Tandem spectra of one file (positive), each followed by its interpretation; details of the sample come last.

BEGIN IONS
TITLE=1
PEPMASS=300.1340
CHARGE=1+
256.1442 100 C15H18N3O+
300.1342 83 C16H18N3O3+ (precursor)
213.0894 76 C12H11N3O+•
254.1287 52 C15H16N3O+
162.0912 46 C10H12NO+
214.1333 37 C13H16N3+
164.1068 36 C10H14NO+
272.1389 22 C15H18N3O2+
213.1259 21
214.0976 21 C12H12N3O+
212.1181 20 C13H14N3+
228.1498 15 C14H18N3+
136.1117 14 C9H14N+
93.0443 11 C5H5N2+
241.1204 11 C14H15N3O+•
122.0962 9 C8H12N+
184.0868 8 C11H10N3+
282.1242 8
159.0784 8
238.1325 8 C15H16N3+
212.0803 7
122.0595 5 C7H8NO+
END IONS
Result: Ion C16H18N3O3+, likely [M+H]+ of C16H17N3O3; structure open. Confidence 0.93. Observed at 849 s.

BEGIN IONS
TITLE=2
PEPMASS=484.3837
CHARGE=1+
89.0594 100 C4H9O2+
133.0857 98 C6H13O3+
283.1746 31 C12H27O7+
177.1121 20 C8H17O4+
111.1166 20 C8H15+
97.1008 12 C7H13+
107.0700 8 C4H11O3+
239.1485 8 C10H23O6+
83.0852 7 C6H11+
195.1220 6 C8H19O5+
69.0697 6 C5H9+
151.0945 4
87.0429 3
109.0996 2
END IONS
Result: Ion C24H54NO8+, likely [M+NH4]+ of C24H50O8; structure open. Confidence 0.97. Observed at 861 s.
Possible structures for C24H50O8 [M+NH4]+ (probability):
- OCCCCCCCCCCCCOCCOCCOCCOCCOCCOCCO 26%
- CCCCCCCCCCC(O)COCCOCCOCCOCCOCCOCCO 6%
- not listed 68%

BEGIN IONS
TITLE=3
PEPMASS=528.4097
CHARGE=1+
89.0594 100 C4H9O2+
133.0858 88 C6H13O3+
111.1169 17 C8H15+
177.1115 16 C8H17O4+
97.1002 10 C7H13+
69.0689 7 C5H9+
107.0699 6 C4H11O3+
327.1989 5
510.5823 4
159.8499 4
333.9838 4
83.0845 4
END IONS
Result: Ion C26H58NO9+, likely [M+NH4]+ of C26H54O9; structure open. Confidence 0.98. Observed at 869 s.
Possible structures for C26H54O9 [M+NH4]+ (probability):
- CCCCCCCCCCC(O)COCCOCCOCCOCCOCCOCCOCCO 15%
- OCCCCCCCCCCCCOCCOCCOCCOCCOCCOCCOCCO (in silico) 5%
- CCCCCCCCCCCC(O)OCCOCCOCCOCCOCCOCCOCCO (in silico) 3%
- not listed 77%

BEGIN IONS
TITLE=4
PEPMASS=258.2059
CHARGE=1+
226.1799 100 C13H24NO2+
163.1480 53 C12H19+
180.1745 45 C12H22N+
181.1584 24 C12H21O+
173.1322 14 C13H17+
198.1848 11 C12H24NO+
81.0695 10 C6H9+
107.0854 10 C8H11+
95.0853 10 C7H11+
121.1010 9 C9H13+
97.1008 7 C7H13+
83.0853 7 C6H11+
208.1695 6 C13H22NO+
227.1639 6 C13H23O3+
111.0803 5 C7H11O+
209.1528 4 C13H21O2+
97.0643 4 C6H9O+
214.0410 4
109.1011 3
93.0695 3
135.1168 3
191.1421 3
END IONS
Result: Composition C14H28NO3+; not identified further. Likely class: Fatty Acyls. Confidence 1.00. Observed at 885 s.

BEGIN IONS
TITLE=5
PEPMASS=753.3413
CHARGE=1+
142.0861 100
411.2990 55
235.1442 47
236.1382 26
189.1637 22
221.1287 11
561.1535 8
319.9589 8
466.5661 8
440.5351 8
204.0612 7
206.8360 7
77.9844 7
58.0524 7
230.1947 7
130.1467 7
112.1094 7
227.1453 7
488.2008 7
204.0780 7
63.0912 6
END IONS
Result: No annotation. Observed at 890 s.

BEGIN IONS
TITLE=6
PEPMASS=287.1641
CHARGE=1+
149.0594 100 C9H9O2+
83.0488 40 C5H7O+
287.1656 31 C18H23O3+ (precursor)
203.1062 24 C13H15O2+
137.0959 17 C9H13O+
245.1540 15
177.0674 15
205.1216 12 C13H17O2+
189.0911 9 C12H13O2+
231.1011 9 C14H15O3+
203.0705 8 C12H11O3+
177.0906 8 C11H13O2+
269.1523 6 C18H21O2+
165.0900 5 C10H13O2+
161.0955 5 C11H13O+
217.0851 5 C13H13O3+
229.1198 4
191.1048 4
107.0479 4
151.0742 3
149.0951 3
81.0693 3
END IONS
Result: Composition C18H23O3+; not identified further. Confidence 1.00. Observed at 892 s.

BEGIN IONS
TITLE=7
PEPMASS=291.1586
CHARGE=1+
231.1376 100 C15H19O2+
291.1589 36 C17H23O4+ (precursor)
189.1272 35 C13H17O+
207.1014 30 C12H15O3+
175.0754 25 C11H11O2+
213.1270 24 C15H17O+
173.0960 19 C12H13O+
273.1480 17 C17H21O3+
193.0496 15 C10H9O4+
185.1322 8 C14H17+
201.1279 8
241.1227 7
171.1170 7 C13H15+
188.1192 7
249.1458 7
203.1427 7 C14H19O+
147.0805 6 C10H11O+
145.1007 5 C11H13+
231.1017 4 C14H15O3+
187.1113 4 C13H15O+
189.0912 4 C12H13O2+
235.0957 4 C13H15O4+
END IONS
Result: Composition C17H23O4+; not identified further. Confidence 0.99. Observed at 898 s.

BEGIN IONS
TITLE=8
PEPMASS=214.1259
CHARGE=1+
102.0005 100 C3H4NOS+
214.1257 42 C11H20NOS+ (precursor)
71.0852 12 C5H11+ (*CCCCC)
57.0696 5 C4H9+ (*CCCC)
END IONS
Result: Octhilinone, CCCCCCCCn1sccc1=O; C11H19NOS, [M+H]+. No standard was run. Confidence 0.97. Observed at 910 s.
Possible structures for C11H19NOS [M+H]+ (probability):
- Octhilinone, CCCCCCCCn1sccc1=O 97%
- not listed 3%

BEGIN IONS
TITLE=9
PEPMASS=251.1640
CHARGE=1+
191.1427 100 C13H19O+
135.0803 53 C9H11O+
219.1374 52 C14H19O2+
173.1321 45 C13H17+
98.9838 40
159.1165 34 C12H15+
251.1622 33 C15H23O3+ (precursor)
163.1115 24
177.1272 23 C12H17O+
163.1478 22
201.1272 19 C14H17O+
149.0957 19 C10H13O+
107.0853 19 C8H11+
137.0955 17 C9H13O+
135.1164 15 C10H15+
149.1321 14 C11H17+
175.1113 12 C12H15O+
233.1527 12 C15H21O2+
145.1010 12 C11H13+
109.1008 11 C8H13+
191.1083 10
131.0849 10 C10H11+
END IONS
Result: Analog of Methyl jasmonate (CCC=CCC1C(=O)CCC1CC(=O)OC); mass difference +26.0157, +C2H2. Formula C15H22O3, [M+H]+. The formula is firmer than the structure. Observed at 911 s.

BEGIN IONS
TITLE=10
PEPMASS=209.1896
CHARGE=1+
209.1895 100 C14H25O+ (precursor)
153.1271 20 C10H17O+
135.1165 14 C10H15+
125.0957 12 C8H13O+
167.1426 10 C11H19O+
95.0851 9 C7H11+
85.1008 8 C6H13+
109.1008 6 C8H13+
107.0851 6 C8H11+
83.0851 5 C6H11+
121.1008 5 C9H13+
111.0800 4 C7H11O+
191.1790 4 C14H23+
151.1472 3 C11H19+
149.1320 2 C11H17+
97.0643 2 C6H9O+
139.1113 2 C9H15O+
93.0694 2 C7H9+
123.1165 2 C9H15+
57.0695 2 C4H9+
83.0491 2 C5H7O+
69.0696 1 C5H9+
END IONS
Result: Composition C14H25O+; not identified further. Confidence 1.00. Observed at 916 s.
Possible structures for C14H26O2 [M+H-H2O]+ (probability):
- 2,4,7,9-Tetramethyl-5-decyne-4,7-diol, CC(C)CC(C)(O)C#CC(C)(O)CC(C)C 30%
- not listed 70%

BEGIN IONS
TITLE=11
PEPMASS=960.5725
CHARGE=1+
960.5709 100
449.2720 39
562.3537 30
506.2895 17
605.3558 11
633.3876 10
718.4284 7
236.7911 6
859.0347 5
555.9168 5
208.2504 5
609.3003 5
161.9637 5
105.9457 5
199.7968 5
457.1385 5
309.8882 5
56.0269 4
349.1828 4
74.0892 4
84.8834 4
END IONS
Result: No annotation. Observed at 925 s.

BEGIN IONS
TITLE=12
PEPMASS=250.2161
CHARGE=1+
208.2056 100 C14H26N+
250.2160 54 C16H28NO+ (precursor)
138.0910 24 C8H12NO+
135.1166 21 C10H15+
191.1791 14 C14H23+
152.1431 9 C10H18N+
107.0851 6 C8H11+
209.1900 5 C14H25O+
149.1322 4 C11H17+
121.1009 4 C9H13+
194.1538 3
124.1118 3
166.1589 2
83.0853 2
124.0750 2
END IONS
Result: Composition C16H28NO+; not identified further. Confidence 0.99. Observed at 927 s.

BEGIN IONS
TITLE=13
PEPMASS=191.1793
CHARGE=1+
135.1165 100 C10H15+
191.1790 53 C14H23+ (precursor)
121.1008 29 C9H13+
149.1322 14 C11H17+
107.0851 10 C8H11+
83.0853 9 C6H11+
109.1007 5 C8H13+
95.0851 4
93.0694 3
97.1008 3
119.0850 2
123.1159 2
145.1006 2
149.0960 2
END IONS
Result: Composition C14H23+; not identified further. Confidence 1.00. Observed at 928 s.

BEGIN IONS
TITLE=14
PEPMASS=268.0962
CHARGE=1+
268.0966 100 C16H14NO3+ (precursor)
212.1068 13 C14H14NO+
240.1017 3 C15H14NO2+
213.1102 2
184.1119 1 C13H14N+
END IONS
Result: Composition C16H14NO3+; not identified further. Confidence 0.99. Observed at 935 s.
Possible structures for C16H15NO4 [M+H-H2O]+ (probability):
- Coumarin 343, O=C(O)c1cc2cc3c4c(c2oc1=O)CCCN4CCC3 30%
- not listed 70%

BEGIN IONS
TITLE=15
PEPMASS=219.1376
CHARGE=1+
173.1321 100 C13H17+
219.1374 58 C14H19O2+ (precursor)
145.1008 27 C11H13+
131.0852 18 C10H11+
191.1426 13 C13H19O+
119.0851 5 C9H11+
147.1164 4 C11H15+
158.1085 3
201.1271 3
133.1007 3
177.0905 3
159.1163 3
105.0693 2
163.0752 2
END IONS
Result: Composition C14H19O2+; not identified further. Confidence 1.00. Observed at 942 s.

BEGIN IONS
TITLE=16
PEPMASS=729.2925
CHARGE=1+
281.0990 100 C12H18NaO6+
367.1353 76 C16H24NaO8+
195.0624 35 C8H12NaO4+
453.1730 27
385.1467 24 C16H26NaO9+
299.1078 21
471.1834 13
213.0732 10 C8H14NaO5+
539.2084 10 C24H36NaO12+
219.9543 3
50.9054 3
122.0413 3
444.7971 3
450.4127 3
413.0589 3
488.9005 3
505.5878 3
79.1053 3
129.1197 3
61.0453 3
70.9136 3
463.7016 3
END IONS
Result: Ion C32H50NaO17+, likely [M+Na]+ of C32H50O17; structure open. Likely class: Carboxylic acids and derivatives. Confidence 0.98. Observed at 954 s.
Possible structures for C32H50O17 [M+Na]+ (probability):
- CC(O)CC(=O)OC(C)CC(=O)OC(C)CC(=O)OC(C)CC(=O)OC(C)CC(=O)OC(C)CC(=O)OC(C)CC(=O)OC(C)CC(=O)O (in silico) 23%
- not listed 77%

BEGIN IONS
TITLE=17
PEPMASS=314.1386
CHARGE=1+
286.1072 100 C16H16NO4+
268.0965 83 C16H14NO3+
END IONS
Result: Composition C18H20NO4+; not identified further. Confidence 1.00. Observed at 958 s.

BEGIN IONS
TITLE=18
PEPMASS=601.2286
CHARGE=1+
557.2380 100 C31H33N4O6+
521.2165 29
513.2486 22 C30H33N4O4+
539.2278 15 C31H31N4O5+
495.2386 12 C30H31N4O3+
484.2107 5 C30H30NO5+
469.2572 5 C29H33N4O2+
493.2233 4 C30H29N4O3+
528.1992 4 C31H30NO7+
583.2159 4
469.1828 4
555.2200 3
455.1684 3
271.1426 3
439.2115 3
125.8719 3
END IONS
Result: Ion C32H33N4O8+, likely [M+H]+ of C32H32N4O8; structure open. Likely class: Tetrapyrroles and derivatives. Confidence 0.93. Observed at 969 s.

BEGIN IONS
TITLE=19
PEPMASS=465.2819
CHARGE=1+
447.2708 100 C24H40NaO6+
465.2813 78 C24H42NaO7+ (precursor)
321.2014 40
321.1649 22
303.1924 14 C17H28NaO3+
339.1763 10 C16H28NaO6+
359.2560 7
361.1959 6
377.2638 5 C21H38NaO4+
237.1080 4
385.2694 4 C23H38NaO3+
167.1032 4
233.1502 3
118.0124 2
341.9581 2
END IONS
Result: Ion C24H42NaO7+, likely [M+Na]+ of C24H42O7; structure open. Confidence 0.98. Observed at 971 s.

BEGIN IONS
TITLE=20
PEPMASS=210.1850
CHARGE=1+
210.1847 100 C13H24NO+ (precursor)
128.1066 73 C7H14NO+
83.0851 13 C6H11+
END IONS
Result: Ion C13H24NO+, likely [M+H]+ of C13H23NO; structure open. Confidence 0.97. Observed at 974 s.
Possible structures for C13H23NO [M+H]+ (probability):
- N,N-dicyclohexylformamide, O=CN(C1CCCCC1)C1CCCCC1 40%
- N-cyclohexylcyclohexanecarboxamide, O=C(NC1CCCCC1)C1CCCCC1 7%
- not listed 53%

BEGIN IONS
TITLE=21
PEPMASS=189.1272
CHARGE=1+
189.1270 100 C13H17O+ (precursor)
171.1165 67 C13H15+
156.0931 22 C12H12+•
159.1165 14 C12H15+
145.1009 12 C11H13+
174.1031 5
147.0800 4 C10H11O+
147.1172 4 C11H15+
133.1009 3 C10H13+
143.0850 3
161.0962 2
119.0851 2
105.0698 2
161.1324 2
171.0800 2
END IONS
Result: Composition C13H17O+; not identified further. Confidence 1.00. Observed at 985 s.

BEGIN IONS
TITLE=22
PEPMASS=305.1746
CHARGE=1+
193.0490 100 C10H9O4+
97.1007 40 C7H13+
175.0738 15
287.1625 13 C18H23O3+
193.0835 12
227.1401 11
245.1538 7 C16H21O2+
161.0589 7 C10H9O2+
109.0996 7
86.0414 7
60.9553 6
END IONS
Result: Composition C18H25O4+; not identified further. Confidence 0.96. Observed at 985 s.

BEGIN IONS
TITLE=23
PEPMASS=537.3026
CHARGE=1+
519.2912 100 C27H44NaO8+
429.2604 25 C24H38NaO5+
537.3030 24 C27H46NaO9+ (precursor)
393.1870 17 C19H30NaO7+
321.2011 17
303.1914 15 C17H28NaO3+
385.2704 8 C23H38NaO3+
309.1287 8
447.2684 7
321.1636 5
411.1968 5 C19H32NaO8+
239.0872 4
251.1596 3
433.2146 3
303.1559 2
267.0828 2
END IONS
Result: Ion C27H46NaO9+, likely [M+Na]+ of C27H46O9; structure open. Confidence 0.99. Observed at 986 s.

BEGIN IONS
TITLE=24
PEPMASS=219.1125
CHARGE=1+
219.1127 100 C12H15N2O2+ (precursor)
187.0863 80 C11H11N2O+
204.0892 23 C11H12N2O2+•
173.1197 12
205.1094 11
158.0960 8 C11H12N+
131.0727 6
202.1097 5
177.0653 4 C9H9N2O2+
203.1421 3
145.1000 2
189.0771 2
163.0494 2
END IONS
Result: Ion C12H15N2O2+, likely [M+H]+ of C12H14N2O2; structure open. Confidence 0.95. Observed at 995 s.
Possible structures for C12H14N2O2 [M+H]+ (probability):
- 2,2,4-trimethyl-6-nitro-1H-quinoline, CC1=CC(C)(C)Nc2ccc([N+](=O)[O-])cc21 31%
- 2,2,4-trimethyl-7-nitro-1H-quinoline, CC1=CC(C)(C)Nc2cc([N+](=O)[O-])ccc21 21%
- 1,3,3-trimethyl-2-methylidene-5-nitroindole, C=C1N(C)c2ccc([N+](=O)[O-])cc2C1(C)C 6%
- not listed 42%

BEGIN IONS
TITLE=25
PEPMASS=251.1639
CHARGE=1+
195.1011 100 C11H15O3+
251.1632 65 C15H23O3+ (precursor)
139.0386 12 C7H7O3+
233.0358 9
153.0693 9 C12H9+
57.0701 7 C4H9+
193.0491 3
95.0491 3
175.0158 3
177.0902 2
233.1538 2
END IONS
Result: Composition C15H23O3+; not identified further. Likely class: Benzene and substituted derivatives. Confidence 1.00. Observed at 1001 s.

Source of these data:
Source given for the study: environmental samples
Mass spectrometer: Q Exactive
Preparation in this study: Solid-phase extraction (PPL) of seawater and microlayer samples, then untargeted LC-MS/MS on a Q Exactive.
Material: sea surface microlayer
Setting: seaspray mesocosm
Extract: solid-phase extraction (PPL)
Data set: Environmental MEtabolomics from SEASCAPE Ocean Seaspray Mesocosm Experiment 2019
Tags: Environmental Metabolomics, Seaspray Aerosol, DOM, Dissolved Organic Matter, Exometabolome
